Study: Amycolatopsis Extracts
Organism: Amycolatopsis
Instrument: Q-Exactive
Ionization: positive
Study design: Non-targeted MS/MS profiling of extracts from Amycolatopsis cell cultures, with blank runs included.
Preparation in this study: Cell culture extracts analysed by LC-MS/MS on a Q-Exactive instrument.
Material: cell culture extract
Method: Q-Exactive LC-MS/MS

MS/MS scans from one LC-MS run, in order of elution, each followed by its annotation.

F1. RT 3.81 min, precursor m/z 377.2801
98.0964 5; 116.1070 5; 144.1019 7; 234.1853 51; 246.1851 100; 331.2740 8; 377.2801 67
C22H37N2O3+; most likely C22H36N2O3 as [M+H]+. No structure assigned.
Peaks: 98.0964 C6H12N+; 116.1070 C6H14NO+; 144.1019 C7H14NO2+; 234.1853 C15H24NO+ (loss of C7H13NO2); 246.1851 C16H24NO+ (loss of C6H13NO2); 331.2740 C21H35N2O+ (loss of CH2O2); 377.2801 C22H37N2O3+ precursor

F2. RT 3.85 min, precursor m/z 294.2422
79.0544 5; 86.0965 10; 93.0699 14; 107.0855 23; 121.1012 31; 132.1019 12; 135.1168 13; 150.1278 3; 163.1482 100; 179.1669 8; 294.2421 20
The ion is C18H32NO2+.
Peaks: 79.0544 C6H7+; 86.0965 C5H12N+; 93.0699 C7H9+; 107.0855 C8H11+ (loss of C10H21NO2); 121.1012 C9H13+ (loss of C9H19NO2); 132.1019 C6H14NO2+ (loss of C12H18); 135.1168 C10H15+ (loss of C8H17NO2); 163.1482 C12H19+ (loss of C6H13NO2); 294.2421 C18H32NO2+ precursor

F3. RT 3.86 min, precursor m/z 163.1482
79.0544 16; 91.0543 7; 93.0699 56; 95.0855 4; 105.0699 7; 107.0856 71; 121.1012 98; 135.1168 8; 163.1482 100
The ion is C12H19+.
Peaks: 79.0544 C6H7+ (loss of C6H12); 91.0543 C7H7+ (loss of C5H12); 93.0699 C7H9+ (loss of C5H10); 105.0699 C8H9+ (loss of C4H10); 107.0856 C8H11+ (loss of C4H8); 121.1012 C9H13+ (loss of C3H6); 135.1168 C10H15+ (loss of C2H4); 163.1482 C12H19+ precursor

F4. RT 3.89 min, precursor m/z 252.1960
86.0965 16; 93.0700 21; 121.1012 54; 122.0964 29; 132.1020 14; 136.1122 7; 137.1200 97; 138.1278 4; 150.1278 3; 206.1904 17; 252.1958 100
The ion is C15H26NO2+.
Peaks: 86.0965 C5H12N+ (loss of C10H14O2); 93.0700 C7H9+ (loss of C8H17NO2); 121.1012 C9H13+ (loss of C6H13NO2); 122.0964 C8H12N+ (loss of C7H14O2); 132.1020 C6H14NO2+ (loss of C9H12); 136.1122 C9H14N+ (loss of C6H12O2); 206.1904 C14H24N+ (loss of CH2O2); 252.1958 C15H26NO2+ precursor

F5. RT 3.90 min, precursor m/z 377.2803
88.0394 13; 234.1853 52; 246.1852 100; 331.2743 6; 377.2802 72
C22H37N2O3+; most likely C22H36N2O3 as [M+H]+. No structure assigned.
Peaks: 88.0394 C3H6NO2+; 234.1853 C15H24NO+ (loss of C7H13NO2); 246.1852 C16H24NO+ (loss of C6H13NO2); 331.2743 C21H35N2O+ (loss of CH2O2); 377.2802 C22H37N2O3+ precursor

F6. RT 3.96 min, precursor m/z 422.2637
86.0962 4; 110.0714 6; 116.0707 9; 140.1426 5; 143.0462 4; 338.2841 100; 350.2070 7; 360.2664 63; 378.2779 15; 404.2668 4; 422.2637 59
No confident match or formula.

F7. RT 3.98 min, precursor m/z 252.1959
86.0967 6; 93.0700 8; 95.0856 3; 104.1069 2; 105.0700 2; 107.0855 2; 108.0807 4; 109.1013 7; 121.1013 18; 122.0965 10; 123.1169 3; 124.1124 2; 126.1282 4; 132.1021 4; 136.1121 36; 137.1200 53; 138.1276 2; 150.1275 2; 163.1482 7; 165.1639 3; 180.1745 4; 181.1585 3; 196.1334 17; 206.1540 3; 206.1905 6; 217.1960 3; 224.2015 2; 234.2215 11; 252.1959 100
The ion is C15H26NO2+.
Peaks: 86.0967 C5H12N+ (loss of C10H14O2); 93.0700 C7H9+ (loss of C8H17NO2); 95.0856 C7H11+ (loss of C8H15NO2); 105.0700 C8H9+ (loss of C7H17NO2); 108.0807 C7H10N+ (loss of C8H16O2); 109.1013 C8H13+ (loss of C7H13NO2); 121.1013 C9H13+ (loss of C6H13NO2); 122.0965 C8H12N+ (loss of C7H14O2); 123.1169 C9H15+ (loss of C6H11NO2); 126.1282 C8H16N+ (loss of C7H10O2); 132.1021 C6H14NO2+ (loss of C9H12); 136.1121 C9H14N+ (loss of C6H12O2); 138.1276 C9H16N+ (loss of C6H10O2); 163.1482 C12H19+ (loss of C3H7NO2); 165.1639 C12H21+ (loss of C3H5NO2); 180.1745 C12H22N+ (loss of C3H4O2); 181.1585 C12H21O+ (loss of C3H5NO); 196.1334 C11H18NO2+ (loss of C4H8); 206.1540 C13H20NO+ (loss of C2H6O); 206.1905 C14H24N+ (loss of CH2O2); 252.1959 C15H26NO2+ precursor

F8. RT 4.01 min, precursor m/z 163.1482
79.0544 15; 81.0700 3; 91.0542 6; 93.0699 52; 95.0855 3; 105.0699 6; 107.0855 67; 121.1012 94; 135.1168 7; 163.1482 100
The ion is C12H19+.
Peaks: 79.0544 C6H7+ (loss of C6H12); 91.0542 C7H7+ (loss of C5H12); 93.0699 C7H9+ (loss of C5H10); 105.0699 C8H9+ (loss of C4H10); 107.0855 C8H11+ (loss of C4H8); 121.1012 C9H13+ (loss of C3H6); 135.1168 C10H15+ (loss of C2H4); 163.1482 C12H19+ precursor

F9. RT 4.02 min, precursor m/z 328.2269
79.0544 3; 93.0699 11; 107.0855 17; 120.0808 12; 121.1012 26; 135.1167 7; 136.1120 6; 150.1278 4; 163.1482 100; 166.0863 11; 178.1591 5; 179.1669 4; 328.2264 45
C21H30NO2+; most likely C21H29NO2 as [M+H]+. No structure assigned.
Peaks: 93.0699 C7H9+; 107.0855 C8H11+; 120.0808 C8H10N+; 121.1012 C9H13+; 135.1167 C10H15+ (loss of C11H15NO2); 136.1120 C9H14N+ (loss of C12H16O2); 150.1278 C10H16N+ (loss of C11H14O2); 163.1482 C12H19+ (loss of C9H11NO2); 166.0863 C9H12NO2+ (loss of C12H18); 178.1591 C12H20N+ (loss of C9H10O2); 328.2264 C21H30NO2+ precursor

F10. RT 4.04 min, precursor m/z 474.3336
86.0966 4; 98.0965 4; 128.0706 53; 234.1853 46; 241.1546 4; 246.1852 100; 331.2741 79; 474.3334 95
The ion is C27H44N3O4+.
Peaks: 86.0966 C5H12N+; 98.0965 C6H12N+; 128.0706 C6H10NO2+; 234.1853 C15H24NO+; 241.1546 C12H21N2O3+; 246.1852 C16H24NO+; 331.2741 C21H35N2O+ (loss of C6H9NO3); 474.3334 C27H44N3O4+ precursor

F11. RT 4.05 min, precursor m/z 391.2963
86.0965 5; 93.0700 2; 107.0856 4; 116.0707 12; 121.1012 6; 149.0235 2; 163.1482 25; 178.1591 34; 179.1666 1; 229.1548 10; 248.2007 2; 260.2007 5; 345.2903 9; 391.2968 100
Tentative composition C23H39N2O3+.
Peaks: 86.0965 C5H12N+; 93.0700 C7H9+; 107.0856 C8H11+; 116.0707 C5H10NO2+; 121.1012 C9H13+; 149.0235 C8H5O3+; 163.1482 C12H19+; 178.1591 C12H20N+; 229.1548 C11H21N2O3+ (loss of C12H18); 248.2007 C16H26NO+ (loss of C7H13NO2); 260.2007 C17H26NO+ (loss of C6H13NO2); 345.2903 C22H37N2O+ (loss of CH2O2); 391.2968 C23H39N2O3+ precursor

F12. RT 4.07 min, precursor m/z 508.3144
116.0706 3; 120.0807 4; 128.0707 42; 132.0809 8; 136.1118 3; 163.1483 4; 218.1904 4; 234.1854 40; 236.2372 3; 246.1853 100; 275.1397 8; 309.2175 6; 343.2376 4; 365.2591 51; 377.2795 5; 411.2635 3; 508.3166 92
Unassigned.

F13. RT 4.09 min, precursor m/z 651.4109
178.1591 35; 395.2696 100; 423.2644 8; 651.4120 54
No confident match or formula.

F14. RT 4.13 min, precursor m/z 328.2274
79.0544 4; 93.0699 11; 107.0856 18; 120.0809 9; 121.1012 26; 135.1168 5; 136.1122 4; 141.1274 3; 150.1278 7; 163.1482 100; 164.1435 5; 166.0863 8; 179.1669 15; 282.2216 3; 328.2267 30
C21H30NO2+; most likely C21H29NO2 as [M+H]+. No structure assigned. Likely class: Carboxylic acids and derivatives.
Peaks: 93.0699 C7H9+; 107.0856 C8H11+; 120.0809 C8H10N+; 121.1012 C9H13+; 135.1168 C10H15+ (loss of C11H15NO2); 136.1122 C9H14N+ (loss of C12H16O2); 150.1278 C10H16N+ (loss of C11H14O2); 163.1482 C12H19+ (loss of C9H11NO2); 164.1435 C11H18N+ (loss of C10H12O2); 166.0863 C9H12NO2+ (loss of C12H18); 328.2267 C21H30NO2+ precursor

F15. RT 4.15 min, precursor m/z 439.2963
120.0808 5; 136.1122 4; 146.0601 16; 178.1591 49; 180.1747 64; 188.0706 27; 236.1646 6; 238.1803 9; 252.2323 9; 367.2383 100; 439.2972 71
The ion is C27H39N2O3+.
Peaks: 120.0808 C8H10N+; 146.0601 C9H8NO+; 178.1591 C12H20N+; 180.1747 C12H22N+; 188.0706 C11H10NO2+; 236.1646 C14H22NO2+; 238.1803 C14H24NO2+; 252.2323 C16H30NO+ (loss of C11H9NO2); 367.2383 C23H31N2O2+ (loss of C4H8O); 439.2972 C27H39N2O3+ precursor

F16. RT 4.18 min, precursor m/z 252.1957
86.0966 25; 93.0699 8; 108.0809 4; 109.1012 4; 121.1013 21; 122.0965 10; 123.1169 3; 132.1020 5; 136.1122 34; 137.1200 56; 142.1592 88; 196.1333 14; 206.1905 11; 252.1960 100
The ion is C15H26NO2+.
Peaks: 86.0966 C5H12N+ (loss of C10H14O2); 93.0699 C7H9+ (loss of C8H17NO2); 108.0809 C7H10N+ (loss of C8H16O2); 109.1012 C8H13+ (loss of C7H13NO2); 121.1013 C9H13+ (loss of C6H13NO2); 122.0965 C8H12N+ (loss of C7H14O2); 132.1020 C6H14NO2+ (loss of C9H12); 136.1122 C9H14N+ (loss of C6H12O2); 142.1592 C9H20N+ (loss of C6H6O2); 196.1333 C11H18NO2+ (loss of C4H8); 206.1905 C14H24N+ (loss of CH2O2); 252.1960 C15H26NO2+ precursor

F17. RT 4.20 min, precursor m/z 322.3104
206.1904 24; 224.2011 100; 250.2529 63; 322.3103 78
The ion is C21H40NO+.
Peaks: 206.1904 C14H24N+ (loss of C7H16O); 224.2011 C14H26NO+ (loss of C7H14); 250.2529 C17H32N+ (loss of C4H8O); 322.3103 C21H40NO+ precursor

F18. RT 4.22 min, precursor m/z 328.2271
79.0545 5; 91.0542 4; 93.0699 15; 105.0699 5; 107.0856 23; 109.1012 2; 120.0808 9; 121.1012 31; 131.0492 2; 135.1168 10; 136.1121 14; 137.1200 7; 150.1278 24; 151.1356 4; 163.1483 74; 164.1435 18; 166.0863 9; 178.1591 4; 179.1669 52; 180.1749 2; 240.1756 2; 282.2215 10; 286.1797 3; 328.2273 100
The ion is C21H30NO2+. Likely class: Carboxylic acids and derivatives.
Peaks: 79.0545 C6H7+; 91.0542 C7H7+; 93.0699 C7H9+; 105.0699 C8H9+; 107.0856 C8H11+; 120.0808 C8H10N+; 121.1012 C9H13+; 135.1168 C10H15+ (loss of C11H15NO2); 136.1121 C9H14N+ (loss of C12H16O2); 150.1278 C10H16N+ (loss of C11H14O2); 163.1483 C12H19+ (loss of C9H11NO2); 164.1435 C11H18N+ (loss of C10H12O2); 166.0863 C9H12NO2+ (loss of C12H18); 178.1591 C12H20N+ (loss of C9H10O2); 282.2215 C20H28N+ (loss of CH2O2); 328.2273 C21H30NO2+ precursor
